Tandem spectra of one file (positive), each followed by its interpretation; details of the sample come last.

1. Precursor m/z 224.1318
(91.0546 : 999) "C7H7+"
(165.0560 : 969) "C9H9O3+ (C3H9N lost)"
(224.1310 : 811) "C12H18NO3+ (precursor)"
(121.0652 : 447) "C8H9O+"
(93.0701 : 357) "C7H9+"
(149.0208 : 232)
(166.0546 : 175)
(121.0775 : 135)
(95.0474 : 118) "C6H7O+"
(122.0446 : 114)
(103.0489 : 111)
(119.0512 : 111)
(122.0362 : 111)
(108.0499 : 101)
(178.1198 : 98)
(105.0430 : 91)
(125.0067 : 91)
(136.9611 : 91)
(161.0701 : 91)
(87.0434 : 87) "C4H7O2+"
(92.0551 : 84)
(151.1164 : 84)
(102.0475 : 77)
(107.0529 : 71)
(135.0490 : 71)
(157.9997 : 71)
(122.0700 : 67)
(181.1420 : 67)
(214.1013 : 50)
(92.0095 : 40)
(109.9021 : 40)
(216.0140 : 40)
(94.9027 : 37)
(214.0588 : 37)
Identity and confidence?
The ion is C12H18NO3+. Retention 1179 s.

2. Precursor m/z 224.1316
(165.0565 : 999) "C9H9O3+ (C3H9N lost)"
(121.0651 : 723) "C8H9O+"
(93.0718 : 720) "C7H9+"
(224.1308 : 688) "C12H18NO3+ (precursor)"
(91.0542 : 581) "C7H7+"
(103.0527 : 195) "C8H7+"
(166.0583 : 110)
(222.1110 : 105)
(181.0987 : 102)
(77.0451 : 99)
(132.9598 : 96)
(177.9564 : 96)
(90.0451 : 93)
(149.0292 : 93)
(106.9738 : 90)
(119.0763 : 90)
(156.9949 : 90)
(163.0384 : 90)
(92.0551 : 87)
(147.9789 : 87)
(202.9587 : 87)
(163.9388 : 84)
(166.0763 : 84)
(178.1280 : 84)
(119.0445 : 81)
(79.0561 : 78) "C6H7+"
(157.9901 : 73)
(94.0427 : 70)
(96.0530 : 70)
(182.9969 : 70)
(153.9714 : 67)
(155.9762 : 67)
(104.0662 : 64)
(132.8504 : 64)
(165.0205 : 64)
(148.9601 : 61)
What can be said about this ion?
The ion is C12H18NO3+. Retention 1064 s.

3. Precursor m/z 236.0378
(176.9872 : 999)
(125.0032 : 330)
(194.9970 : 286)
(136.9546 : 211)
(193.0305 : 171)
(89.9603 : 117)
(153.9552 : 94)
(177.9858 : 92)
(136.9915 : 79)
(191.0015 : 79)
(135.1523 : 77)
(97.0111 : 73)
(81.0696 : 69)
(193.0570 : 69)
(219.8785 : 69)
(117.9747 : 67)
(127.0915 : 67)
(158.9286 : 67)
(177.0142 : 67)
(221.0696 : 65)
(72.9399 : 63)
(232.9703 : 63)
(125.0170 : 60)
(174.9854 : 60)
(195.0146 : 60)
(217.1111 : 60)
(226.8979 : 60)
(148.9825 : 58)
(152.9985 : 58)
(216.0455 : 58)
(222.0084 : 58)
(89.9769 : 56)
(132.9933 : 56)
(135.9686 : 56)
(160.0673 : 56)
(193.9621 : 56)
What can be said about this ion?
Not annotated. Retention 1109 s.

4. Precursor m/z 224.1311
(224.1295 : 999) "C12H18NO3+ (precursor)"
(91.0548 : 886) "C7H7+"
(93.0703 : 624) "C7H9+"
(165.0558 : 554) "C9H9O3+ (C3H9N lost)"
(166.0588 : 312)
(169.0372 : 261)
(121.0680 : 183)
(92.0639 : 160)
(118.0711 : 144)
(81.0324 : 129) "C5H5O+"
(77.0357 : 121)
(117.9713 : 121)
(118.0312 : 121)
(141.1035 : 117)
(181.0452 : 117)
(149.0255 : 109)
(151.0770 : 101) "C9H11O2+ (C3H7NO lost)"
(190.1561 : 98)
(119.0462 : 94)
(155.0770 : 86)
(167.1908 : 86)
(137.0686 : 82)
(179.1203 : 74)
(133.9696 : 70)
(197.1646 : 70)
(136.9521 : 59)
(168.1026 : 55) "C9H14NO2+ (C3H4O lost)"
(165.1268 : 51) "C11H17O+ (CHNO2 lost)"
(103.8571 : 43)
(119.1414 : 43)
Annotation?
The ion is C12H18NO3+. Retention 1125 s.

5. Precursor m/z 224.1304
(224.1304 : 999) "C12H18NO3+ (precursor)"
(165.0545 : 638) "C9H9O3+ (C3H9N lost)"
(121.0652 : 430) "C8H9O+"
(91.0548 : 400) "C7H7+"
(93.0710 : 370) "C7H9+"
(119.0497 : 268) "C8H7O+"
(109.0696 : 191)
(116.9849 : 173)
(149.0311 : 113)
(178.0892 : 113)
(159.9743 : 95)
(165.0798 : 95)
(138.0633 : 92)
(104.9520 : 89)
(139.0598 : 86)
(222.1133 : 86)
(105.0681 : 81) "C8H9+"
(204.9701 : 81)
(79.0534 : 78) "C6H7+"
(91.0663 : 78)
(101.9393 : 75)
(149.0217 : 75)
(154.9607 : 75)
(102.0475 : 69)
(139.0381 : 69) "C7H7O3+ (C5H11N lost)"
(102.9480 : 66)
(163.0443 : 66)
(94.0724 : 63)
(78.0453 : 57)
(154.9969 : 54)
(90.9451 : 45)
(91.0795 : 36)
(181.0060 : 36)
(197.0808 : 33)
Identity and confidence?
The ion is C12H18NO3+. Retention 1144 s.

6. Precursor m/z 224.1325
(165.0544 : 999) "C9H9O3+ (C3H9N lost)"
(93.0699 : 658) "C7H9+"
(224.1304 : 552) "C12H18NO3+ (precursor)"
(91.0556 : 475) "C7H7+"
(103.0529 : 165) "C8H7+"
(159.9751 : 131)
(95.0499 : 115) "C6H7O+"
(119.0512 : 87)
(149.0236 : 87)
(81.0338 : 78) "C5H5O+"
(222.1064 : 74)
(121.0691 : 72)
(165.1012 : 68)
(78.0480 : 66)
(102.9526 : 66)
(131.9766 : 64)
(120.9764 : 62)
(77.0411 : 59)
(166.9593 : 59)
(108.9141 : 57)
(118.0428 : 57)
(167.0087 : 57)
(169.0367 : 57)
(166.0467 : 55)
(184.0981 : 55) "C9H14NO3+ (C3H4 lost)"
(122.0632 : 53)
(103.0800 : 49)
(201.0072 : 49)
(107.0545 : 45)
(119.0412 : 45)
(127.9558 : 40)
(166.0565 : 32)
(92.0609 : 30)
(119.1348 : 30)
(162.9094 : 30)
(193.9727 : 30)
Annotation?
The ion is C12H18NO3+. Retention 1153 s.

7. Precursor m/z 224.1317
(165.0539 : 999) "C9H9O3+ (C3H9N lost)"
(93.0702 : 719) "C7H9+"
(224.1300 : 660) "C12H18NO3+ (precursor)"
(91.0536 : 432) "C7H7+"
(121.0662 : 394) "C8H9O+"
(103.0552 : 228) "C8H7+"
(119.0486 : 228) "C8H7O+"
(165.0748 : 173)
(95.0519 : 152)
(120.0522 : 138)
(136.0543 : 135)
(92.0595 : 107)
(154.9646 : 93)
(158.0401 : 93)
(147.0753 : 90)
(87.0434 : 86) "C4H7O2+"
(165.0048 : 86)
(191.0078 : 83)
(212.2240 : 83)
(117.0901 : 80) "C6H13O2+"
(164.9596 : 80)
(122.0632 : 76)
(131.9749 : 76)
(139.0165 : 76)
(122.0734 : 69)
(78.0426 : 66)
(137.9446 : 66)
(134.1557 : 59)
(181.9836 : 59)
(190.1604 : 55)
(149.8920 : 41)
(187.2186 : 35)
(218.0528 : 35)
(188.0594 : 31)
(135.0455 : 28)
(168.1939 : 28)
Annotation?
The ion is C12H18NO3+. Retention 1100 s.

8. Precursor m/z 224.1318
(165.0551 : 999) "C9H9O3+ (C3H9N lost)"
(224.1291 : 925) "C12H18NO3+ (precursor)"
(93.0701 : 646) "C7H9+"
(91.0544 : 587) "C7H7+"
(121.0655 : 538) "C8H9O+"
(166.0570 : 98)
(103.0559 : 83) "C8H7+"
(119.0510 : 81) "C8H7O+"
(79.0546 : 78) "C6H7+"
(92.0594 : 58)
(94.0737 : 50)
(95.0494 : 47) "C6H7O+"
(165.0830 : 45)
(77.0372 : 38)
(222.1148 : 37)
(135.0461 : 37)
(163.0399 : 26)
(177.9580 : 25)
(122.0663 : 25)
(167.0629 : 25)
(81.0331 : 25)
(92.0703 : 22)
(178.1228 : 20)
What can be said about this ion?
The ion is C12H18NO3+. Retention 1015 s.

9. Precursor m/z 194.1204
(135.0456 : 999) "C8H7O2+ (C3H9N lost)"
(107.0465 : 482)
(105.0711 : 479) "C8H9+ (C3H7NO2 lost)"
(194.1199 : 249) "C11H16NO2+ (precursor)"
(133.0659 : 235) "C9H9O+ (C2H7NO lost)"
(89.0378 : 206) "C7H5+"
(134.0649 : 187)
(96.0590 : 88)
(133.0551 : 85)
(107.0735 : 81)
(108.0770 : 81)
(136.0829 : 78)
(80.0583 : 76)
(108.0675 : 74)
(79.0548 : 71) "C6H7+"
(137.0668 : 69)
(124.9674 : 66)
(81.0310 : 62)
(119.0512 : 62)
(106.0732 : 59)
(121.1045 : 59)
(107.0830 : 57)
(122.0328 : 55)
(151.0525 : 55)
(161.1460 : 55)
(165.0186 : 52)
(192.1372 : 50)
(176.1192 : 47)
(135.1665 : 40)
(110.0755 : 33)
(119.0880 : 33)
(124.8989 : 28)
(167.8367 : 28)
Best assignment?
The ion is C11H16NO2+. Retention 940 s.

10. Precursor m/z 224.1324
(165.0538 : 999) "C9H9O3+ (C3H9N lost)"
(91.0541 : 785) "C7H7+"
(93.0707 : 518) "C7H9+"
(121.0633 : 437) "C8H9O+"
(106.0479 : 146)
(162.9661 : 125)
(222.1772 : 117)
(120.0572 : 109)
(95.0504 : 105) "C6H7O+"
(180.0023 : 101)
(166.0585 : 97)
(179.1080 : 97) "C11H15O2+ (CH3NO lost)"
(129.9934 : 85)
(154.0816 : 73)
(181.9960 : 65)
(125.0033 : 49)
(147.8803 : 40)
Which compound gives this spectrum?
The ion is C12H18NO3+. Retention 1139 s.

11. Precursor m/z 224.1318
(165.0543 : 999) "C9H9O3+ (C3H9N lost)"
(93.0703 : 821) "C7H9+"
(91.0546 : 639) "C7H7+"
(121.0659 : 355) "C8H9O+"
(166.0618 : 242)
(126.9724 : 100)
(80.9484 : 98)
(121.0893 : 86)
(148.9881 : 83)
(182.0083 : 83)
(190.0548 : 80)
(77.0397 : 77) "C6H5+"
(166.1315 : 77)
(176.9796 : 77)
(194.0090 : 77)
(92.0668 : 74)
(163.0364 : 74)
(181.9505 : 74)
(186.9359 : 74)
(197.9758 : 74)
(102.0630 : 71)
(165.0894 : 71) "C10H13O2+ (C2H5NO lost)"
(119.0529 : 68)
(102.9464 : 65)
(222.1133 : 65)
(149.0218 : 62)
(118.0013 : 59)
(162.0957 : 59)
(89.0384 : 53) "C7H5+"
(165.0795 : 53)
(91.0912 : 38)
(118.1144 : 38)
(169.8078 : 38)
Annotation?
The ion is C12H18NO3+. Retention 1105 s.

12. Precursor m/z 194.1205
(135.0433 : 999) "C8H7O2+ (C3H9N lost)"
(107.0508 : 427) "C7H7O+ (C4H9NO lost)"
(105.0709 : 360) "C8H9+ (C3H7NO2 lost)"
(194.1196 : 300) "C11H16NO2+ (precursor)"
(133.0638 : 271) "C9H9O+ (C2H7NO lost)"
(89.0381 : 208) "C7H5+"
(106.0716 : 113)
(192.1424 : 109)
(108.0483 : 84)
(79.0588 : 70)
(106.0795 : 66)
(136.0453 : 64)
(165.1051 : 62)
(178.0831 : 62)
(133.0904 : 58)
(79.0670 : 56)
(135.0847 : 55)
(119.0896 : 53)
(176.0725 : 53)
(118.0395 : 47)
(135.0651 : 47)
(136.0561 : 47)
(192.1838 : 47)
(89.0514 : 45)
(166.0151 : 45)
(133.0763 : 39)
(118.0628 : 35)
(165.0677 : 33)
(89.0601 : 25)
(192.0905 : 21)
What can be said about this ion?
The ion is C11H16NO2+. Retention 971 s.

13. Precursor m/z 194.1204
(135.0446 : 999) "C8H7O2+ (C3H9N lost)"
(194.1212 : 278)
(107.0520 : 167)
(105.0704 : 160) "C8H9+ (C3H7NO2 lost)"
(105.0822 : 130)
(118.9478 : 96)
(135.0753 : 94)
(190.9845 : 85)
(172.9808 : 80)
(192.1357 : 75)
(72.9373 : 67)
(136.0436 : 67)
(169.9794 : 65)
(103.0536 : 58) "C8H7+ (C3H9NO2 lost)"
(151.0901 : 56)
(186.9589 : 56)
(92.9045 : 55)
(123.9768 : 55)
(133.0657 : 55) "C9H9O+ (C2H7NO lost)"
(165.0363 : 55)
(126.0048 : 51)
(151.9418 : 48)
(152.9966 : 48)
(106.9959 : 46)
(135.9561 : 46)
(168.9213 : 46)
(132.9545 : 44)
(149.9632 : 41)
(176.9898 : 41)
(119.9515 : 39)
(146.9695 : 39)
(108.0515 : 38)
(131.9555 : 38)
(91.9978 : 34)
(135.0028 : 31)
(132.9633 : 27)
Which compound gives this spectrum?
The ion is C11H16NO2+. Retention 1030 s.

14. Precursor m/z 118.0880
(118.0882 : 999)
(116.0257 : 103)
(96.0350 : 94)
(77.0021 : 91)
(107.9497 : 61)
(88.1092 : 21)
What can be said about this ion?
No confident match or formula. Retention 1166 s.

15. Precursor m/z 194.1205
(135.0450 : 999) "C8H7O2+ (C3H9N lost)"
(133.0647 : 876) "C9H9O+ (C2H7NO lost)"
(105.0697 : 701) "C8H9+ (C3H7NO2 lost)"
(107.0499 : 519) "C7H7O+ (C4H9NO lost)"
(136.0489 : 484)
(194.1190 : 416) "C11H16NO2+ (precursor)"
(106.0725 : 309)
(89.0399 : 194) "C7H5+"
(118.0961 : 127)
(135.9918 : 127)
(91.0313 : 119)
(93.0610 : 119)
(107.1052 : 119)
(109.0276 : 119) "C6H5O2+ (C5H11N lost)"
(108.0547 : 107)
(167.1057 : 107) "C10H15O2+ (HCN lost)"
(161.0624 : 103)
(77.0370 : 91) "C6H5+"
(135.1238 : 91)
(169.0287 : 87)
(103.0536 : 83) "C8H7+ (C3H9NO2 lost)"
(134.0706 : 83)
(81.0682 : 79) "C6H9+"
(133.0887 : 79)
(192.1393 : 79)
(121.8367 : 71)
(120.8957 : 55)
(130.0614 : 55)
(137.0489 : 55)
(105.8683 : 48)
(108.0117 : 48)
(133.1558 : 44)
(107.1258 : 36)
(136.1757 : 36)
(107.1369 : 32)
(135.0064 : 32)
What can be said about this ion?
The ion is C11H16NO2+. Retention 1002 s.
